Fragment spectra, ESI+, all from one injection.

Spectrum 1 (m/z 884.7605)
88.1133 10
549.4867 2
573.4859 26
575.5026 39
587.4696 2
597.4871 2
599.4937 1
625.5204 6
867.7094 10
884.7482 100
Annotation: Composition C56H102NO6+; not identified further. RT = 571 s.
Fragment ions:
549.4867: C35H65O4+
573.4859: C37H65O4+
575.5026: C37H67O4+
625.5204: C41H69O4+

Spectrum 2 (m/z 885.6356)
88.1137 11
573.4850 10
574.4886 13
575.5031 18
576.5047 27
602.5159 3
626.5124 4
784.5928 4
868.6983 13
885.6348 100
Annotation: Tentative composition C55H90KO6+. RT = 572 s.
Fragment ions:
573.4850: C37H65O4+
574.4886: C39H67K+•
575.5031: C37H67O4+
576.5047: C39H69K+•
602.5159: C41H71K+•
885.6348: C55H90KO6+ (precursor)

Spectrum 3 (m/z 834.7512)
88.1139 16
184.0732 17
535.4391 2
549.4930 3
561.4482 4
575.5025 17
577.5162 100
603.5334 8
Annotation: Tentative composition C52H100NO6+. RT = 576 s.
Fragment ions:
184.0732: C9H12O4+•
575.5025: C37H67O4+
577.5162: C37H69O4+
603.5334: C39H71O4+

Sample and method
Species: Mus musculus
Sample: material: plasma; enos background: +/+; health: diabetic; genotype: db/db
Study: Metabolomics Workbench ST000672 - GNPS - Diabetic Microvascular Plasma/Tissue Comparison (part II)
